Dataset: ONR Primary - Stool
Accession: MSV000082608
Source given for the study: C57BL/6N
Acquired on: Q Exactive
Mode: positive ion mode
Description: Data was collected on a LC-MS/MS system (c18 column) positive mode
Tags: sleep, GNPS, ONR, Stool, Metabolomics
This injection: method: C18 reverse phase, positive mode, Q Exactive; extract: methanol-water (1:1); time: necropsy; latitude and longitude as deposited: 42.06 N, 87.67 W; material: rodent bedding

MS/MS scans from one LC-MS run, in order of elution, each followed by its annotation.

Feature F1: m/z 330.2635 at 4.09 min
71.0493(29)  95.0855(120)[C7H11+]  113.0960(33)  128.1434(57)[C8H18N+]  130.1226(999)[C7H16NO+]  137.0595(31)  295.2262(98)[C18H31O3+ (H2O + NH3 lost)]  315.0489(66)  315.0862(59)  330.2630(49)[precursor]
Interpretation: Composition C18H36NO4+; not identified further. (p = 0.99)

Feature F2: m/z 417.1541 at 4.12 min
153.0550(520)[C8H9O3+]  167.0703(954)[C9H11O3+]  168.0732(224)  181.0495(566)[C9H9O4+]  191.0698(311)[C11H11O3+]  192.0775(379)[C11H12O3+•]  195.0651(233)[C10H11O4+]  217.0854(247)[C13H13O3+]  225.0748(344)[C11H13O5+]  385.1287(999)[C21H21O7+ (CH4O lost)]
Interpretation: Composition C22H25O8+; not identified further. (p = 0.96)

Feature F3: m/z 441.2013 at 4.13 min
117.0335(27)[C8H5O+]  145.0284(237)[C9H5O2+]  177.0546(999)[C10H9O3+ feruloyl acylium]  178.0581(56)  248.1279(35)[C14H18NO3+ from *CCCCNC(=O)C=Cc1ccc(O)c(OC)c1]  265.1544(224)[C14H21N2O3+ from *NCCCCNC(=O)C=Cc1ccc(O)c(OC)c1]
Interpretation: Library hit: Diferuloyl putrescine; C24H28N2O6; [M+H]+; COc1cc(C=CC(=O)NCCCCNC(=O)C=Cc2ccc(O)c(OC)c2)ccc1O. Stereochemistry is not determined.

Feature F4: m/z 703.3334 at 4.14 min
72.0811(305)[C4H10N+]  145.0285(252)[C9H5O2+]  147.0436(107)[C9H7O2+]  177.0546(999)[C10H9O3+]  201.0542(124)[C12H9O3+]  291.0645(58)[C18H11O4+]  323.0913(352)[C19H15O5+]  422.1612(116)[C24H24NO6+]  439.1858(402)[C24H27N2O6+]  440.1879(59)
Interpretation: Ion C38H47N4O9+, likely [M+H]+ of C38H46N4O9; structure open. (p = 0.94)

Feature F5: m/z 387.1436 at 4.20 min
137.0596(999)[C8H9O2+]  151.0387(312)[C8H7O3+]  167.0703(342)[C9H11O3+]  177.0907(178)[C11H13O2+]  179.0696(156)[C10H11O3+]  181.0494(450)[C9H9O4+]  191.0702(387)[C11H11O3+]  337.1061(201)[C20H17O5+ (CH6O2 lost)]  355.1185(195)[C20H19O6+ (CH4O lost)]  387.1414(257)[precursor]
Interpretation: Composition C21H23O7+; not identified further. (p = 1.00)

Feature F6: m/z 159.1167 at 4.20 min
67.0546(31)[C5H7+ (C7H8 lost)]  79.0543(35)[C6H7+ (C6H8 lost)]  81.0700(40)[C6H9+ (C6H6 lost)]  91.0542(84)[C7H7+ (C5H8 lost)]  105.0698(77)[C8H9+ (C4H6 lost)]  117.0698(320)[C9H9+ (C3H6 lost)]  131.0855(346)[C10H11+ (C2H4 lost)]  132.0889(22)  144.0933(21)  159.1168(999)[precursor]
Interpretation: Composition C12H15+; not identified further. (p = 1.00)

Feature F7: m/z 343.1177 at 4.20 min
137.0598(764)[C8H9O2+]  147.0441(825)[C9H7O2+]  181.0496(432)[C9H9O4+]  201.0542(752)[C12H9O3+]  219.0649(398)[C12H11O4+]  265.0854(913)[C17H13O3+ (C2H6O3 lost)]  293.0801(916)[C18H13O4+ (CH6O2 lost)]  307.0960(999)[C19H15O4+ (2 H2O lost)]  325.1068(996)[C19H17O5+ (H2O lost)]  343.1180(507)[precursor]
Interpretation: Composition C19H19O6+; not identified further. (p = 1.00)

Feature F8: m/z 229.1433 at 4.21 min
57.0339(127)[C3H5O+]  67.0545(651)[C5H7+]  81.0700(76)[C6H9+]  83.0856(63)[C6H11+]  95.0854(56)[C7H11+]  109.1011(999)[C8H13+]  119.0855(76)[C9H11+]  155.1065(95)[C9H15O2+ (C3H6O2 lost)]  173.1171(244)[C9H17O3+ (C3H4O lost)]  229.1431(318)[precursor]
Interpretation: Ion C12H21O4+, likely [M+H]+ of C12H20O4; structure open. (p = 0.96)

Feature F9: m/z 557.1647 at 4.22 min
109.0282(52)[C6H5O2+]  145.0284(246)[C9H5O2+]  147.0440(25)  169.0495(138)[C8H9O4+]  177.0545(999)[C10H9O3+]  178.0581(59)  285.0759(32)  303.0844(30)  331.0817(28)
Interpretation: Composition C28H29O12+; not identified further. (p = 0.91)

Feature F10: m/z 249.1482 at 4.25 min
81.0701(38)[C6H9+]  91.0543(39)[C7H7+]  105.0696(32)[C8H9+]  109.1012(43)[C8H13+]  117.0697(34)[C9H9+]  131.0855(78)[C10H11+]  159.0805(39)[C11H11O+ (C4H10O2 lost)]  177.0909(390)[C11H13O2+ (C4H8O lost)]  231.1377(131)[C15H19O2+ (H2O lost)]  249.1483(999)[precursor]
Interpretation: Ion C15H21O3+, likely [M+H]+ of C15H20O3; structure open. (p = 0.85)

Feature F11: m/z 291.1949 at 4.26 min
81.0700(232)[C6H9+]  107.0854(150)[C8H11+]  119.0854(232)[C9H11+]  131.0855(165)[C10H11+]  135.0804(167)[C9H11O+]  145.1013(220)[C11H13+]  147.0805(194)[C10H11O+]  177.0546(352)  273.1848(432)[C18H25O2+ (H2O lost)]  291.1949(999)[precursor]
Interpretation: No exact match. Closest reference: FA 18:2;O3 ([M+H-2H2O]+ 293.2111), shifted by -2.0157 (-H2). That gives C18H27O3+. The scaffold is a hypothesis.

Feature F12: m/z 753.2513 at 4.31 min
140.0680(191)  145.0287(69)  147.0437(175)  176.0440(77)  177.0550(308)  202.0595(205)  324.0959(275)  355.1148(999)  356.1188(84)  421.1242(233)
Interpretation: No confident match or formula.

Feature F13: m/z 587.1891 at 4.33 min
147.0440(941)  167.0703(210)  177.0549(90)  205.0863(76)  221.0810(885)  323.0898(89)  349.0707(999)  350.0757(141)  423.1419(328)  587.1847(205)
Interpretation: Not annotated.

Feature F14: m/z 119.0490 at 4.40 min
53.0391(46)[C4H5+ (C4H2O lost)]  58.0656(75)  59.0734(95)  65.0389(73)[C5H5+ (C3H2O lost)]  91.0542(999)[C7H7+ (CO lost)]  92.0574(28)  95.0491(46)  117.0697(25)  119.0491(637)[precursor]
Interpretation: Composition C8H7O+; not identified further. (p = 1.00)

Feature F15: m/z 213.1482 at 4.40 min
67.0545(639)[C5H7+]  79.0544(290)[C6H7+]  81.0700(999)[C6H9+]  91.0542(241)[C7H7+]  93.0699(676)[C7H9+]  95.0855(275)[C7H11+]  107.0855(356)[C8H11+]  133.1010(230)[C10H13+ (C2H8O3 lost)]  149.1325(449)[C11H17+ (CH2O2 + H2O lost)]  182.0543(344)
Interpretation: Composition C12H21O3+; not identified further. (p = 1.00)

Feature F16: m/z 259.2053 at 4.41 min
105.0699(267)[C8H9+]  131.0854(172)[C10H11+]  143.0853(205)[C11H11+]  145.1011(294)[C11H13+]  147.1168(261)[C11H15+]  161.1324(306)[C12H17+ (C6H10O lost)]  173.1324(225)[C13H17+ (C5H10O lost)]  185.1324(216)[C14H17+ (C4H10O lost)]  241.1947(378)[C18H25+ (H2O lost)]  259.2053(999)[precursor]
Interpretation: Composition C18H27O+; not identified further. (p = 1.00)

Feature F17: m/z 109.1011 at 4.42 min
55.0547(70)[C4H7+ (C4H6 lost)]  65.0389(23)  67.0545(999)[C5H7+ (C3H6 lost)]  68.0578(25)  69.0701(35)  79.0543(55)[C6H7+ (C2H6 lost)]  81.0700(290)[C6H9+ (C2H4 lost)]  87.0041(49)  107.0854(43)  109.1011(919)[precursor]
Interpretation: Composition C8H13+; not identified further. (p = 1.00)

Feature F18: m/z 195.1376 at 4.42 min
67.0545(451)[C5H7+]  81.0700(999)[C6H9+]  91.0542(329)[C7H7+]  93.0699(697)[C7H9+]  95.0855(445)[C7H11+]  107.0855(449)[C8H11+ (C4H8O2 lost)]  133.1011(397)[C10H13+ (C2H6O2 lost)]  135.1167(736)[C10H15+ (C2H4O2 lost)]  149.1325(354)[C11H17+ (CH2O2 lost)]  195.1376(548)[precursor]
Interpretation: Composition C12H19O2+; not identified further. (p = 1.00)

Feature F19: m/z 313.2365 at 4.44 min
67.0546(853)[C5H7+]  81.0700(694)[C6H9+]  93.0698(785)[C7H9+]  95.0855(536)[C7H11+]  109.1010(873)[C8H13+]  121.1010(502)[C9H13+]  125.0959(632)[C8H13O+]  151.0392(558)  277.2158(999)[C18H29O2+ (2 H2O lost)]  295.2257(568)[C18H31O3+ (H2O lost)]
Interpretation: Composition C18H33O4+; not identified further. (p = 1.00)

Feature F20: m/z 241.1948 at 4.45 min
117.0696(134)[C9H9+]  129.0699(134)[C10H9+]  131.0854(107)[C10H11+]  143.0855(165)[C11H11+ (C7H14 lost)]  157.1011(98)[C12H13+ (C6H12 lost)]  171.1166(232)[C13H15+ (C5H10 lost)]  173.1325(376)[C13H17+ (C5H8 lost)]  185.1326(289)[C14H17+ (C4H8 lost)]  199.1481(272)[C15H19+ (C3H6 lost)]  241.1950(999)[precursor]
Interpretation: Composition C18H25+; not identified further. (p = 0.99)

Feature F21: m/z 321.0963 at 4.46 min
161.0597(999)[C10H9O2+]  175.0753(320)[C11H11O2+]  177.0545(89)[C10H9O3+]  201.0544(425)[C12H9O3+]  205.0495(266)[C11H9O4+]  219.0647(86)[C12H11O4+]  229.0493(141)[C13H9O4+ (C3H8O3 lost)]  247.0598(236)[C13H11O5+ (C3H6O2 lost)]  303.0860(97)[C16H15O6+ (H2O lost)]  321.0964(117)[precursor]
Interpretation: Composition C16H17O7+; not identified further. (p = 1.00)

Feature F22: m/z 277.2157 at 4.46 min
67.0545(211)[C5H7+]  79.0543(225)[C6H7+]  81.0700(241)[C6H9+]  93.0698(421)[C7H9+]  95.0855(190)[C7H11+]  107.0854(270)[C8H11+]  121.1011(213)[C9H13+]  135.1167(250)[C10H15+]  149.1325(165)[C11H17+]  277.2158(999)[precursor]
Interpretation: Composition C18H29O2+; not identified further. (p = 1.00)

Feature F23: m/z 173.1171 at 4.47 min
55.0547(51)[C4H7+]  59.0496(67)[C3H7O+]  67.0545(916)[C5H7+]  81.0700(106)[C6H9+ (C3H8O3 lost)]  83.0856(89)[C6H11+ (C3H6O3 lost)]  91.0541(50)[C7H7+ (C2H10O3 lost)]  95.0856(51)[C7H11+ (C2H6O3 lost)]  109.1011(999)[C8H13+ (CH2O2 + H2O lost)]  119.0855(70)[C9H11+ (3 H2O lost)]  173.1171(74)[precursor]
Interpretation: Composition C9H17O3+; not identified further. (p = 1.00)

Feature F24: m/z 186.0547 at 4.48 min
89.0387(70)[C7H5+ (C4H3NO2 lost)]  117.0334(327)[C8H5O+ (C3H3NO lost)]  129.0695(41)  143.0854(44)  144.0807(32)  145.0283(999)[C9H5O2+ (C2H3N lost)]  145.1010(31)  146.0319(58)  158.0600(162)[C10H8NO+ (CO lost)]  186.0548(283)[precursor]
Interpretation: Composition C11H8NO2+; not identified further. (p = 1.00)

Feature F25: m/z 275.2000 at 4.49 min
91.0541(129)[C7H7+]  105.0698(242)[C8H9+]  119.0854(270)[C9H11+]  133.1010(242)[C10H13+]  145.1010(104)[C11H13+]  147.1167(290)[C11H15+]  159.1167(163)[C12H15+]  161.1324(123)[C12H17+]  257.1896(97)[C18H25O+ (H2O lost)]  275.2001(999)[precursor]
Interpretation: Composition C18H27O2+; not identified further. Class: Fatty Acyls. (p = 1.00)

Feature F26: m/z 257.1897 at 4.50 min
129.0697(178)[C10H9+]  131.0854(280)[C10H11+]  143.0860(139)[C11H11+]  145.1011(575)[C11H13+]  157.1012(233)[C12H13+]  159.1168(331)[C12H15+ (C6H10O lost)]  173.1323(142)[C13H17+ (C5H8O lost)]  185.1325(697)[C14H17+ (C4H8O lost)]  239.1799(276)[C18H23+ (H2O lost)]  257.1899(999)[precursor]
Interpretation: Composition C18H25O+; not identified further. (p = 1.00)

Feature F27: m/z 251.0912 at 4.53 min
57.0339(22)  117.0332(44)[C8H5O+]  145.0283(449)[C9H5O2+]  177.0544(999)[C10H9O3+ (C3H6O2 lost)]  178.0576(55)  187.1484(44)  233.1533(24)  251.0912(677)[precursor]
Interpretation: Composition C13H15O5+; not identified further. (p = 1.00)

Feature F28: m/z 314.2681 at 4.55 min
60.0448(999)[C2H6NO+]  72.0447(335)[C3H6NO+]  81.0698(147)[C6H9+]  93.0698(128)[C7H9+]  95.0854(171)[C7H11+]  161.0598(194)  278.2473(160)[C18H32NO+ (2 H2O lost)]  283.0960(466)  296.2575(345)[C18H34NO2+ (H2O lost)]  314.2682(768)[precursor]
Interpretation: Composition C18H36NO3+; not identified further. (p = 1.00)

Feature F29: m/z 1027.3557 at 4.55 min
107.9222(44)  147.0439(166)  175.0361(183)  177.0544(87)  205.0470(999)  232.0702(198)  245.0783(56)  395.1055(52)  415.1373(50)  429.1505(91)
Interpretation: No annotation.

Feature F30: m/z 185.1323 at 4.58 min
84.9599(40)  105.0699(51)[C8H9+ (C6H8 lost)]  128.0619(40)[C10H8+•]  129.0698(153)[C10H9+ (C4H8 lost)]  142.0777(175)[C11H10+•]  143.0855(354)[C11H11+ (C3H6 lost)]  145.0284(59)  157.1012(342)[C12H13+ (C2H4 lost)]  170.1088(66)[C13H14+•]  185.1324(999)[precursor]
Interpretation: Composition C14H17+; not identified further. (p = 0.99)

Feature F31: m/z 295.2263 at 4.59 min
67.0545(350)[C5H7+]  71.0859(287)[C5H11+]  81.0699(495)[C6H9+]  93.0698(438)[C7H9+]  95.0855(495)[C7H11+]  109.1012(306)[C8H13+]  111.0803(300)[C7H11O+]  249.0434(284)  277.2158(999)[C18H29O2+ (H2O lost)]  295.2263(989)[precursor]
Interpretation: Composition C18H31O3+; not identified further. (p = 1.00)

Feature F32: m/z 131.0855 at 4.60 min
72.9374(97)  87.0041(82)  90.9476(37)  91.0542(310)[C7H7+ (C3H4 lost)]  103.0542(466)[C8H7+ (C2H4 lost)]  104.0575(30)  113.9636(78)  116.0623(49)[C9H8+•]  129.0697(75)  131.0855(999)[precursor]
Interpretation: Composition C10H11+; not identified further. (p = 0.94)

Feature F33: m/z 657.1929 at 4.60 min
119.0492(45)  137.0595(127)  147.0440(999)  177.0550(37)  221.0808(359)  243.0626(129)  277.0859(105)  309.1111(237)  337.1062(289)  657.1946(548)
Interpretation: Not annotated.

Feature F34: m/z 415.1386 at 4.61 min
107.0491(324)[C7H7O+]  145.0651(74)[C10H9O+]  147.0441(195)[C9H7O2+]  167.0702(999)[C9H11O3+]  173.0593(53)[C11H9O2+]  181.0494(515)[C9H9O4+]  201.0543(234)[C12H9O3+]  205.0859(100)[C12H13O3+]  233.0808(266)[C13H13O4+]  387.1433(189)[C21H23O7+ (CO lost)]
Interpretation: Composition C22H23O8+; not identified further. (p = 0.99).
Possible structures (probability): COc1cc(C=C(C=O)C(C=O)=Cc2cc(OC)c(O)c(OC)c2)cc(OC)c1O as [M+H]+, p=0.19; C=C(C(=O)c1cc(OC)c(O)c(OC)c1)C(CO)C(=O)c1cc(OC)c(O)c(OC)c1 as [M+H-H2O]+, p=0.07; COc1cc(C2OC(=O)C3C(c4cc(OC)c(O)c(OC)c4)OCC23)cc(OC)c1O as [M+H-H2O]+ (in silico), p=0.04; not listed, p=0.70

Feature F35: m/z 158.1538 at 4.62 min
57.0703(109)[C4H9+]  91.0541(9)  102.0913(445)[C5H12NO+ (C4H8 lost)]  103.0945(10)  105.0699(10)  116.1067(10)  117.0698(35)  131.0854(50)  158.1539(999)[precursor]
Interpretation: Ion C9H20NO+, likely [M+H]+ of C9H19NO; structure open. (p = 0.97)

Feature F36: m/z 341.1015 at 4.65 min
137.0602(294)[C8H9O2+]  147.0443(240)[C9H7O2+]  151.0398(213)[C8H7O3+]  178.0586(220)  263.0704(260)[C17H11O3+ (C2H6O3 lost)]  265.0863(257)[C17H13O3+ (C2H4O3 lost)]  295.0960(344)[C18H15O4+ (CH2O2 lost)]  308.0685(338)[C18H12O5+•]  323.0914(999)[C19H15O5+ (H2O lost)]  341.1021(453)[precursor]
Interpretation: Ion C19H17O6+, likely [M+H]+ of C19H16O6; structure open. (p = 0.77).
Possible structures for C19H16O6 [M+H]+ (probability): COc1cc(C=CC(=O)Oc2ccc(C=CC(=O)O)cc2)ccc1O, p=0.26; COc1cc(C=CC(=O)O)ccc1Oc1ccc(C=CC(=O)O)cc1, p=0.06; not listed, p=0.68

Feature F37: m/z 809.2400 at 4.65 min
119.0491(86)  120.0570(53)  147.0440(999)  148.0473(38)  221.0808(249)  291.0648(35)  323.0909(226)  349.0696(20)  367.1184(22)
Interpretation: Unknown.

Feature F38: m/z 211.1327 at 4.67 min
79.0544(209)[C6H7+]  81.0336(999)[C5H5O+]  81.0700(249)[C6H9+]  83.0492(354)[C5H7O+]  83.0856(425)[C6H11+]  91.0542(240)[C7H7+]  95.0491(338)[C6H7O+]  119.0855(243)[C9H11+ (C3H8O3 lost)]  157.1012(247)[C12H13+ (3 H2O lost)]  193.1221(378)[C12H17O2+ (H2O lost)]
Interpretation: Composition C12H19O3+; not identified further. (p = 1.00).
Possible structures for C12H18O3 [M+H]+ (probability): 2-furan-octanoic acid, O=C(O)CCCCCCCc1ccco1, p=0.47; not listed, p=0.53
